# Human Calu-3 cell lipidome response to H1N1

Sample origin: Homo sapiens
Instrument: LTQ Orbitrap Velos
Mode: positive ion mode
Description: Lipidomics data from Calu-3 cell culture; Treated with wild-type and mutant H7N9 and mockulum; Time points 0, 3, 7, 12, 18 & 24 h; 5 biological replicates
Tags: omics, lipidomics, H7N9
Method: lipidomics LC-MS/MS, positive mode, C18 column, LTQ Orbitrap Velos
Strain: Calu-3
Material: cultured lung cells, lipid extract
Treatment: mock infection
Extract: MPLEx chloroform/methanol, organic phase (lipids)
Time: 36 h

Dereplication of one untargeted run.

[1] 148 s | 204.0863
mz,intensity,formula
96.0444,10,C5H6NO+
98.0601,9,C5H8NO+
109.0276,4,
126.0549,81,C6H8NO2+ (C2H6O3 lost)
138.0549,100,C7H8NO2+ (CH6O3 lost)
144.0655,46,C6H10NO3+ (C2H4O2 lost)
168.0647,7,C8H10NO3+ (2 H2O lost)
186.0215,6,
186.0761,11,C8H12NO4+ (H2O lost)
204.0881,18,precursor
Call: The ion is C8H14NO5+. Class: Organooxygen compounds. Estimated probability 1.00.

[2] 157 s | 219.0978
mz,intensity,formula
90.0550,5,C3H8NO2+
130.0498,100,C5H8NO3+ (C3H7NO2 lost)
147.0763,6,C5H11N2O3+ (C3H4O2 lost)
155.0856,3,
173.0919,6,C7H13N2O3+ (CH2O2 lost)
184.0602,41,C8H10NO4+ (H2O + NH3 lost)
201.0865,4,
202.0707,6,C8H12NO5+ (NH3 lost)
Call: Likely formula C8H14N2O5 ([M+H]+, ion C8H15N2O5+). Class: Carboxylic acids and derivatives. Estimated probability 0.95.
Ranked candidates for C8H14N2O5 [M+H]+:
  N-lactoylglutamine, CC(O)C(=O)NC(CCC(N)=O)C(=O)O, p=49%
  other, p=51%

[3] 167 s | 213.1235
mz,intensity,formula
151.0865,14,C8H11N2O+ (C2H6O2 lost)
151.1229,5,C9H15N2+ (CH2O3 lost)
169.0970,100,C8H13N2O2+ (C2H4O lost)
183.1126,3,
213.1231,86,precursor
Call: Likely formula C10H16N2O3 ([M+H]+, ion C10H17N2O3+). Estimated probability 0.82.

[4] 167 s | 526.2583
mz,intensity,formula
162.0219,12,C5H8NO3S+
179.0484,38,
219.1742,100,C15H23O+
233.0589,11,
238.0893,3,
278.1573,6,C16H24NOS+
308.0909,33,C10H18N3O6S+
379.1679,5,C19H27N2O4S+
Call: Likely formula C25H39N3O7S ([M+H]+, ion C25H40N3O7S+). Class: Carboxylic acids and derivatives. Estimated probability 0.93.
Ranked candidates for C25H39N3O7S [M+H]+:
  CC(C)(C)c1cc(CSCC(NC(=O)CCC(N)C(=O)O)C(=O)NCC(=O)O)cc(C(C)(C)C)c1O, p=30%
  other, p=70%

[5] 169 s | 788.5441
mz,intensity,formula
96.0473,5,
104.1387,5,
122.9216,6,
136.0621,7,
184.0729,100,
234.0922,6,C16H12NO+
237.1308,5,
292.3506,5,
417.4297,6,
504.1928,5,
603.5334,54,C39H71O4+
715.8531,6,
761.9382,6,
Call: [M+H]+ of PS 36:2, C42H78NO10P (rule-based lipid annotation).

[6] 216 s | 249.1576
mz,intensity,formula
94.9296,2,
109.0498,1,
116.0698,1,C5H10NO2+
134.0450,3,
136.0732,15,C6H11NNaO+
144.9902,2,
148.0177,1,
157.9252,2,
161.0959,3,C11H13O+ (CH9N2NaO lost)
165.1387,4,C10H17N2+ (C2H5NaO2 lost)
202.9852,2,
205.0945,5,C9H14N2NaO2+ (C3H8 lost)
205.1437,2,
207.1232,4,
217.1060,11,
220.9778,1,
231.1313,1,
249.1574,100,precursor
Call: The ion is C12H22N2NaO2+. Estimated probability 0.93.

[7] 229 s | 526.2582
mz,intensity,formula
162.0218,11,C5H8NO3S+
179.0483,37,
219.1740,100,C15H23O+
233.0587,11,
308.0908,32,C10H18N3O6S+
Call: Likely formula C25H39N3O7S ([M+H]+, ion C25H40N3O7S+). Class: Carboxylic acids and derivatives. Estimated probability 0.94.
Ranked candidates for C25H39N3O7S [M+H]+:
  CC(C)(C)c1cc(CSCC(NC(=O)CCC(N)C(=O)O)C(=O)NCC(=O)O)cc(C(C)(C)C)c1O, p=30%
  other, p=70%

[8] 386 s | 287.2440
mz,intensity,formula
100.0758,28,C5H10NO+
171.1490,100,C9H19N2O+
177.0672,45,
269.2331,5,C14H29N4O+ (H2O lost)
287.2439,22,precursor
Call: Likely formula C14H30N4O2 ([M+H]+, ion C14H31N4O2+). Estimated probability 0.99.
Ranked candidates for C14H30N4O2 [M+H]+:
  N1,N12-Diacetylspermine, CC(=O)NCCCNCCCCNCCCNC(C)=O, p=52%
  other, p=48%
